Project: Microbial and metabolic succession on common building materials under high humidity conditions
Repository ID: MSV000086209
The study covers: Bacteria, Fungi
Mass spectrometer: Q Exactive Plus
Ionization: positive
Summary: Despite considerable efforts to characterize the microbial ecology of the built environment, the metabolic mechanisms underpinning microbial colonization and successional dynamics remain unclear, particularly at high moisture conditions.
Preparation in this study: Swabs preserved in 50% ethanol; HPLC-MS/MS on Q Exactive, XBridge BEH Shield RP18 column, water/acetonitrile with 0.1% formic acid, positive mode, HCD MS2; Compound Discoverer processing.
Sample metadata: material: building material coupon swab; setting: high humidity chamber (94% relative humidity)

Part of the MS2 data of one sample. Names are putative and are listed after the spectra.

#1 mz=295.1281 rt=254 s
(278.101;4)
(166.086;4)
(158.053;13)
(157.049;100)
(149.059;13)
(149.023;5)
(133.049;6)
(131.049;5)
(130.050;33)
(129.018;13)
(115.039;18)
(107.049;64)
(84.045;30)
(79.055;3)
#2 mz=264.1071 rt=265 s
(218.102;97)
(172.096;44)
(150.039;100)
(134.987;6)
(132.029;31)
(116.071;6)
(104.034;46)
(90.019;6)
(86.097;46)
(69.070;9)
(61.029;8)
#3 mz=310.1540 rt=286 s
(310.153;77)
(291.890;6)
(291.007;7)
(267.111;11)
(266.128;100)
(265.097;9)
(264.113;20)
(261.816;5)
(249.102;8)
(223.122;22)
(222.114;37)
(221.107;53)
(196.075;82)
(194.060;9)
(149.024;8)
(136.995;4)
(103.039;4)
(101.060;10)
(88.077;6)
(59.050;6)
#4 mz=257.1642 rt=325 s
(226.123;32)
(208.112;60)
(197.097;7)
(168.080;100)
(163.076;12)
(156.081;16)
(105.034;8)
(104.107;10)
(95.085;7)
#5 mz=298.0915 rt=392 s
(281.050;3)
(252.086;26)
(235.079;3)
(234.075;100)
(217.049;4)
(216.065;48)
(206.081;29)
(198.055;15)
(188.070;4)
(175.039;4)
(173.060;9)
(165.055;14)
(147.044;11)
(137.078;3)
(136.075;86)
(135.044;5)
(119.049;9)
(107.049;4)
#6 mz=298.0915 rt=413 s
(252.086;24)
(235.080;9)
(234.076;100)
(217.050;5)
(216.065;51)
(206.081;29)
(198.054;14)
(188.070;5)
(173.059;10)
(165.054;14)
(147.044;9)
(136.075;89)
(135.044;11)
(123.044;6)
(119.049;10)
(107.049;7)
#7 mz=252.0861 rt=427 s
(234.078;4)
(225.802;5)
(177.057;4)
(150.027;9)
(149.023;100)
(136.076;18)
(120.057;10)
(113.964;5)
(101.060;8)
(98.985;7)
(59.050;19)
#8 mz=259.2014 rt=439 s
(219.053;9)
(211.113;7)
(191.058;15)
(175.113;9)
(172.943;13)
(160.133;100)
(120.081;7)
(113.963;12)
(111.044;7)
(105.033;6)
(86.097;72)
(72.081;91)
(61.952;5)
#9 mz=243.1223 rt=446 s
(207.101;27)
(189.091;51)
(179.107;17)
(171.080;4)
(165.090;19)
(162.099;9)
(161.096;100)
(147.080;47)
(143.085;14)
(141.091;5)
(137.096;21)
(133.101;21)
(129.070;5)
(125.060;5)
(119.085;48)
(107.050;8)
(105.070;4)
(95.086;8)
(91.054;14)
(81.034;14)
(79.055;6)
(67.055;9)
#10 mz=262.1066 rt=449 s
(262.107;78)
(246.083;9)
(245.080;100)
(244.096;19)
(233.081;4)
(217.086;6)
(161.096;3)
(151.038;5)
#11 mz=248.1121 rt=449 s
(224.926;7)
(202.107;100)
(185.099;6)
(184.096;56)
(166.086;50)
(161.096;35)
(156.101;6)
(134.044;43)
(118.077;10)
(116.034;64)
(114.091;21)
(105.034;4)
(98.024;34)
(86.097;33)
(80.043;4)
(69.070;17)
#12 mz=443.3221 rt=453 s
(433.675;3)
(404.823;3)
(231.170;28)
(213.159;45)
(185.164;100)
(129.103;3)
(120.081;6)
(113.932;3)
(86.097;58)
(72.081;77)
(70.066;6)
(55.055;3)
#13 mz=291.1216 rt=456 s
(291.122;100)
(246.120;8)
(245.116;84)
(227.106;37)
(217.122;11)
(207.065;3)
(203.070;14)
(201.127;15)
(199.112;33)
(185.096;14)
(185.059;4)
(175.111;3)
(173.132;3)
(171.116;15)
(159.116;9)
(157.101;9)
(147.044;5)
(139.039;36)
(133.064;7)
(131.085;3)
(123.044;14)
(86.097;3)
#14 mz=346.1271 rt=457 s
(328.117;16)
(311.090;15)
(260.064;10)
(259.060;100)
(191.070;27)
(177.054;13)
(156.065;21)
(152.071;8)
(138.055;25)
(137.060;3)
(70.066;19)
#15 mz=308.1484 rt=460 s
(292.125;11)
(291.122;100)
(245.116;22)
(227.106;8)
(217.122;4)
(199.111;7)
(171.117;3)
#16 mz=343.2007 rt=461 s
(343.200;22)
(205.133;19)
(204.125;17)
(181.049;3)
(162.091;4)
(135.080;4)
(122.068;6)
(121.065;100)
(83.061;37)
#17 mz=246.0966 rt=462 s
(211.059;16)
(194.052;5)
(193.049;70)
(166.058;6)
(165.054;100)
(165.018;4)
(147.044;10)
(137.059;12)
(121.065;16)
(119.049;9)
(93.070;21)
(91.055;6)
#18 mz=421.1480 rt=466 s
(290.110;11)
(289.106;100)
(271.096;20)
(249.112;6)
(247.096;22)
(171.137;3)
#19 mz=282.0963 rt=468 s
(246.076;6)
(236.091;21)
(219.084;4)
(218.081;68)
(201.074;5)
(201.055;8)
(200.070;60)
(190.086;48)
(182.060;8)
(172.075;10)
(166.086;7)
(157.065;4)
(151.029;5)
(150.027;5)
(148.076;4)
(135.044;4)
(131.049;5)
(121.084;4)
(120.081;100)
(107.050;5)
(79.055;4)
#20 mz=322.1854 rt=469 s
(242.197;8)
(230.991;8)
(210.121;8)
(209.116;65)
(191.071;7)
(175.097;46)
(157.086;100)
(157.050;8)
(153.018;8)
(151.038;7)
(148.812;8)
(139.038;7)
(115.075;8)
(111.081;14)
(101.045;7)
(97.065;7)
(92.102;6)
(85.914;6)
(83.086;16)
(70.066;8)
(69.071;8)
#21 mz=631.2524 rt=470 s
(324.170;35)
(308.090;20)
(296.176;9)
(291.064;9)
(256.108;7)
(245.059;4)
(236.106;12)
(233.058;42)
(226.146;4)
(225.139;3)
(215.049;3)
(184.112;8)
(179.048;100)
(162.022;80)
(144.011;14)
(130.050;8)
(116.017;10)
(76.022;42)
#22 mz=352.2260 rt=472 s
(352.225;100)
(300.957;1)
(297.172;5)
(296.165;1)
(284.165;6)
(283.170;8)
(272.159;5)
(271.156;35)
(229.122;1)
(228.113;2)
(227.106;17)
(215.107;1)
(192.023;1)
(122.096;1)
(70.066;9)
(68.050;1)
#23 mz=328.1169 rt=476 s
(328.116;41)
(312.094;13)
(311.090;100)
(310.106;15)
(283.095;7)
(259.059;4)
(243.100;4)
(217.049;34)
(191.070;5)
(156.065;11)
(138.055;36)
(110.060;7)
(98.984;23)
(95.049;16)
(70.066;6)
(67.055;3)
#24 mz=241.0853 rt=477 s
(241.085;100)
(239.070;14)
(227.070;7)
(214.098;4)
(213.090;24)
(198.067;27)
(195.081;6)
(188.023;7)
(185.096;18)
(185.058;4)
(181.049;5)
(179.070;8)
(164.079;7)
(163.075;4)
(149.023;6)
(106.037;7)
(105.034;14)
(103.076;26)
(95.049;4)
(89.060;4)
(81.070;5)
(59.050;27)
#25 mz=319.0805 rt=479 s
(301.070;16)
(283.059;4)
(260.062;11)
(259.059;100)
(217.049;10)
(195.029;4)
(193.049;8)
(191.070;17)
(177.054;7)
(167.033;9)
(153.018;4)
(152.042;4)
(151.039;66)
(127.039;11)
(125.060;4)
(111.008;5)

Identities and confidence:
1 (295.1281): Ion C14H19N2O5+, likely [M+H]+ of C14H18N2O5; structure open. Confidence 0.95.
Assigned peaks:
84.045 C4H6NO+
107.049 C7H7O+
115.039 C5H7O3+
129.018 C5H5O4+
130.050 C5H8NO3+
131.049 C9H7O+
133.049 C5H9O4+
149.023 C8H5O3+
149.059 C9H9O2+
157.049 C7H9O4+
166.086 C9H12NO2+
Candidates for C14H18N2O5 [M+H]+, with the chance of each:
0.29 NC(CCC(=O)NC(CC(=O)O)c1ccccc1)C(=O)O
0.06 Glutamylphenylalanine, NC(CCC(=O)NC(Cc1ccccc1)C(=O)O)C(=O)O
0.65 other
2 (264.1071): Ion C10H18NO7+, likely [M+H]+ of C10H17NO7; structure open. Class: Carboxylic acids and derivatives. Confidence 1.00.
Assigned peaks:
61.029 C2H5O2+
69.070 C5H9+
86.097 C5H12N+
90.019 C2H4NO3+
104.034 C3H6NO3+
116.071 C5H10NO2+
132.029 C4H6NO4+
150.039 C4H8NO5+
172.096 C8H14NO3+ (loss of C2H4O4)
218.102 C9H16NO5+ (loss of CH2O2)
Candidates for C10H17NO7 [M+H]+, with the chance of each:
0.19 CCC(C)C(NC(=O)C(O)C(O)C(=O)O)C(=O)O (in silico)
0.81 other
3 (310.1540): Composition C18H20N3O2+; not identified further.
Assigned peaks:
59.050 C3H7O+
101.060 C5H9O2+
194.060 C13H8NO+
196.075 C13H10NO+
221.107 C15H13N2+ (loss of C3H7NO2)
222.114 C15H14N2+•
223.122 C15H15N2+ (loss of C3H5NO2)
249.102 C16H13N2O+ (loss of C2H7NO)
264.113 C16H14N3O+ (loss of C2H6O)
265.097 C16H13N2O2+ (loss of C2H7N)
266.128 C16H16N3O+ (loss of C2H4O)
310.153 precursor
4 (257.1642): Ion C16H21N2O+, likely [M+H]+ of C16H20N2O; structure open.
Assigned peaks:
95.085 C7H11+
104.107 C5H14NO+
105.034 C7H5O+
156.081 C11H10N+
168.080 C12H10N+ (loss of C4H11NO)
197.097 C14H13O+ (loss of C2H8N2)
208.112 C15H14N+ (loss of CH7NO)
226.123 C15H16NO+ (loss of CH5N)
Candidates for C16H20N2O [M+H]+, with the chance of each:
0.26 Chanoclavine-I, CNC1Cc2c[nH]c3cccc(c23)C1C=C(C)CO
0.04 Paliclavine, C=C(C)C(O)C1c2cccc3[nH]cc(c23)CC1NC
0.03 COC1CCC2c3cccc4[nH]cc(c34)CC2N1C
0.67 other
5 (298.0915): Ion C13H16NO7+, likely [M+H]+ of C13H15NO7; structure open. Class: Carboxylic acids and derivatives. Confidence 1.00.
Assigned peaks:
119.049 C8H7O+
135.044 C8H7O2+
136.075 C8H10NO+
147.044 C9H7O2+
165.055 C9H9O3+
173.060 C11H9O2+
175.039 C10H7O3+
198.055 C12H8NO2+
206.081 C11H12NO3+ (loss of C2H4O4)
216.065 C12H10NO3+ (loss of CH6O4)
234.075 C12H12NO4+ (loss of CH2O2 + H2O)
252.086 C12H14NO5+ (loss of CH2O2)
Candidates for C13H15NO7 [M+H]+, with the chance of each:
0.21 O=C(O)CC(O)C(=O)NC(Cc1ccc(O)cc1)C(=O)O
0.09 O=C(CC(O)C(=O)O)NC(Cc1ccc(O)cc1)C(=O)O (in silico)
0.70 other
6 (298.0915): Ion C13H16NO7+, likely [M+H]+ of C13H15NO7; structure open. Class: Carboxylic acids and derivatives.
Assigned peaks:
107.049 C7H7O+
119.049 C8H7O+
123.044 C7H7O2+
135.044 C8H7O2+
136.075 C8H10NO+
147.044 C9H7O2+
165.054 C9H9O3+
173.059 C11H9O2+
188.070 C11H10NO2+
198.054 C12H8NO2+
206.081 C11H12NO3+ (loss of C2H4O4)
216.065 C12H10NO3+ (loss of CH6O4)
217.050 C12H9O4+ (loss of CH7NO3)
234.076 C12H12NO4+ (loss of CH2O2 + H2O)
252.086 C12H14NO5+ (loss of CH2O2)
Candidates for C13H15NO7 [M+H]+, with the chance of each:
0.21 O=C(O)CC(O)C(=O)NC(Cc1ccc(O)cc1)C(=O)O
0.09 O=C(CC(O)C(=O)O)NC(Cc1ccc(O)cc1)C(=O)O (in silico)
0.70 other
7 (252.0861): Best ion formula, uncertain: C12H14NO5+.
Assigned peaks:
59.050 C3H7O+
101.060 C5H9O2+
136.076 C8H10NO+
149.023 C8H5O3+
8 (259.2014): Ion C13H27N2O3+, likely [M+H]+ of C13H26N2O3; structure open. Class: Carboxylic acids and derivatives.
Assigned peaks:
72.081 C4H10N+
86.097 C5H12N+
105.033 C7H5O+
111.044 C6H7O2+
120.081 C8H10N+
160.133 C8H18NO2+ (loss of C5H9NO)
Candidates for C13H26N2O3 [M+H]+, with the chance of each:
0.13 CCOC(=O)C(NC(=O)C(N)C(C)C)C(C)CC (in silico)
0.87 other
9 (243.1223): Ion C12H19O5+, likely [M+H]+ of C12H18O5; structure open. Confidence 0.85.
Assigned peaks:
67.055 C5H7+
79.055 C6H7+
81.034 C5H5O+
91.054 C7H7+
95.086 C7H11+
105.070 C8H9+
107.050 C7H7O+
119.085 C9H11+
125.060 C7H9O2+
129.070 C10H9+
133.101 C10H13+
137.096 C9H13O+
141.091 C8H13O2+
143.085 C11H11+
147.080 C10H11O+ (loss of C2H8O4)
161.096 C11H13O+ (loss of CH6O4)
165.090 C10H13O2+ (loss of C2H6O3)
171.080 C12H11O+ (loss of H8O4)
179.107 C11H15O2+ (loss of CH2O2 + H2O)
189.091 C12H13O2+ (loss of 3 H2O)
207.101 C12H15O3+ (loss of 2 H2O)
10 (262.1066): Composition C14H16NO4+; not identified further. Class: Coumarins and derivatives. Confidence 0.99.
Assigned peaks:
151.038 C8H7O3+
217.086 C13H13O3+ (loss of CH3NO)
233.081 C13H13O4+ (loss of CH3N)
244.096 C14H14NO3+ (loss of H2O)
245.080 C14H13O4+ (loss of NH3)
262.107 precursor
11 (248.1121): Ion C10H18NO6+, likely [M+H]+ of C10H17NO6; structure open. Class: Carboxylic acids and derivatives. Confidence 0.96.
Assigned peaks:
69.070 C5H9+
86.097 C5H12N+
98.024 C4H4NO2+
114.091 C6H12NO+
116.034 C4H6NO3+
118.077 C9H10+•
134.044 C4H8NO4+
156.101 C8H14NO2+ (loss of C2H4O4)
166.086 C9H12NO2+ (loss of CH6O4)
184.096 C9H14NO3+ (loss of CH2O2 + H2O)
202.107 C9H16NO4+ (loss of CH2O2)
Candidates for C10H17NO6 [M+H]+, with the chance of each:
0.16 CCC(C)C(NC(=O)C(O)CC(=O)O)C(=O)O (in silico)
0.05 CCC(C)C(NC(=O)CC(O)C(=O)O)C(=O)O
0.79 other
12 (443.3221): Ion C22H43N4O5+, likely [M+H]+ of C22H42N4O5; structure open. Class: Polypeptides.
Assigned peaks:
70.066 C4H8N+
72.081 C4H10N+
86.097 C5H12N+
120.081 C8H10N+
185.164 C10H21N2O+
213.159 C11H21N2O2+
231.170 C11H23N2O3+
Candidates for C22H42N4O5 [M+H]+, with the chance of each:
0.11 CC(C)CC(NC(=O)C(NC(=O)C(CC(C)C)NC(=O)C(N)C(C)C)C(C)C)C(=O)O
0.89 other
13 (291.1216): The ion is best explained as C16H19O5+. Co-elutes with 15, which gives this ion as a fragment: possibly formed in the source.
Assigned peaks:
123.044 C7H7O2+
133.064 C9H9O+
139.039 C7H7O3+
147.044 C9H7O2+
157.101 C12H13+
159.116 C12H15+
171.116 C13H15+
185.059 C12H9O2+
185.096 C13H13O+
199.112 C14H15O+ (loss of C2H4O4)
201.127 C14H17O+ (loss of C2H2O4)
203.070 C12H11O3+ (loss of C4H8O2)
217.122 C14H17O2+ (loss of C2H2O3)
227.106 C15H15O2+ (loss of CH2O2 + H2O)
245.116 C15H17O3+ (loss of CH2O2)
291.122 precursor
14 (346.1271): Best ion formula, uncertain: C18H20NO6+. Confidence 0.85.
Assigned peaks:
70.066 C4H8N+
138.055 C7H8NO2+
152.071 C8H10NO2+
156.065 C7H10NO3+
177.054 C10H9O3+
191.070 C11H11O3+
259.060 C14H11O5+ (loss of C4H9NO)
328.117 C18H18NO5+ (loss of H2O)
15 (308.1484): Ion C16H22NO5+, likely [M+NH4]+ of C16H18O5; structure open.
Assigned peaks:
199.111 C14H15O+
217.122 C14H17O2+ (loss of C2H5NO3)
227.106 C15H15O2+ (loss of CH7NO3)
245.116 C15H17O3+ (loss of CH5NO2)
291.122 C16H19O5+ (loss of NH3)
16 (343.2007): Ion C20H27N2O3+, likely [M+H]+ of C20H26N2O3; structure open. Confidence 0.87.
Assigned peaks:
83.061 C4H7N2+
121.065 C8H9O+
135.080 C9H11O+
162.091 C10H12NO+
204.125 C12H16N2O+•
205.133 C12H17N2O+
343.200 precursor
17 (246.0966): Ion C10H16NO6+, likely [M+NH4]+ of C10H12O6; structure open.
Assigned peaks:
91.055 C7H7+
93.070 C7H9+
119.049 C8H7O+
121.065 C8H9O+
137.059 C8H9O2+
147.044 C9H7O2+ (loss of CH9NO4)
165.018 C8H5O4+ (loss of C2H11NO2)
165.054 C9H9O3+ (loss of CH7NO3)
193.049 C10H9O4+ (loss of 2 H2O + NH3)
211.059 C10H11O5+ (loss of H2O + NH3)
18 (421.1480): Ion C21H25O9+, likely [M+H]+ of C21H24O9; structure open. Confidence 0.92.
Assigned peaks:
247.096 C14H15O4+
249.112 C14H17O4+
271.096 C16H15O4+
289.106 C16H17O5+
19 (282.0963): Ion C13H16NO6+, likely [M+H]+ of C13H15NO6; structure open. Class: Carboxylic acids and derivatives. Confidence 0.97.
Assigned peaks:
79.055 C6H7+
107.050 C7H7O+
120.081 C8H10N+
131.049 C9H7O+
157.065 C11H9O+
166.086 C9H12NO2+
182.060 C12H8NO+
190.086 C11H12NO2+ (loss of C2H4O4)
200.070 C12H10NO2+ (loss of CH6O4)
201.055 C12H9O3+ (loss of CH7NO3)
218.081 C12H12NO3+ (loss of CH2O2 + H2O)
236.091 C12H14NO4+ (loss of CH2O2)
246.076 C13H12NO4+ (loss of 2 H2O)
Candidates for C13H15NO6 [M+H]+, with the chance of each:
0.15 O=C(O)CC(O)C(=O)NC(Cc1ccccc1)C(=O)O (in silico)
0.07 O=C(CC(O)C(=O)O)NC(Cc1ccccc1)C(=O)O (in silico)
0.78 other
20 (322.1854): Ion C14H28NO7+, likely [M+NH4]+ of C14H24O7; structure open.
Assigned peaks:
69.071 C5H9+
83.086 C6H11+
97.065 C6H9O+
111.081 C7H11O+
115.075 C6H11O2+
139.038 C7H7O3+
151.038 C8H7O3+
153.018 C7H5O4+
157.050 C7H9O4+
157.086 C8H13O3+
175.097 C8H15O4+
209.116 C12H17O3+
21 (631.2524): Composition C29H39N6O8S+; not identified further. Class: Carboxylic acids and derivatives. Confidence 0.95.
Assigned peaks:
76.022 C2H6NS+
116.017 C4H6NOS+
130.050 C5H8NO3+
144.011 C5H6NO2S+
162.022 C5H8NO3S+
184.112 C13H14N+
233.058 C8H13N2O4S+
22 (352.2260): Best ion formula, uncertain: C23H30NO2+. Confidence 0.70.
Assigned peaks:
70.066 C4H8N+
122.096 C8H12N+
227.106 C15H15O2+
271.156 C17H21NO2+•
283.170 C19H23O2+ (loss of C4H7N)
284.165 C18H22NO2+ (loss of C5H8)
297.172 C19H23NO2+•
352.225 precursor
23 (328.1169): Best ion formula, uncertain: C18H18NO5+.
Assigned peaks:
70.066 C4H8N+
95.049 C6H7O+
110.060 C6H8NO+
138.055 C7H8NO2+
156.065 C7H10NO3+
191.070 C11H11O3+
217.049 C12H9O4+
259.059 C14H11O5+ (loss of C4H7N)
310.106 C18H16NO4+ (loss of H2O)
311.090 C18H15O5+ (loss of NH3)
328.116 precursor
24 (241.0853): Composition C15H13O3+; not identified further.
Assigned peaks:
59.050 C3H7O+
95.049 C6H7O+
105.034 C7H5O+
149.023 C8H5O3+ (loss of C7H8)
185.096 C13H13O+ (loss of C2O2)
195.081 C14H11O+ (loss of CH2O2)
198.067 C13H10O2+•
213.090 C14H13O2+ (loss of CO)
227.070 C14H11O3+ (loss of CH2)
241.085 precursor
25 (319.0805): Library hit: Octoketide 4b; C16H14O7; [M+H]+; Cc1cc(O)cc2c1C(=O)CC(O)(Cc1cc(=O)cc(O)o1)O2.
Assigned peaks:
111.008 C5H3O3+ (piece *c1cc(=O)cc(O)o1)
125.060 C7H9O2+
127.039 C6H7O3+ (piece *Cc1cc(=O)cc(O)o1)
151.039 C8H7O3+
153.018 C7H5O4+
191.070 C11H11O3+
193.049 C10H9O4+ (piece *C1(O)CC(=O)c2c(C)cc(O)cc2O1)
195.029 C9H7O5+
217.049 C12H9O4+
259.059 C14H11O5+ (loss of C2H4O2)
301.070 C16H13O6+ (loss of H2O)
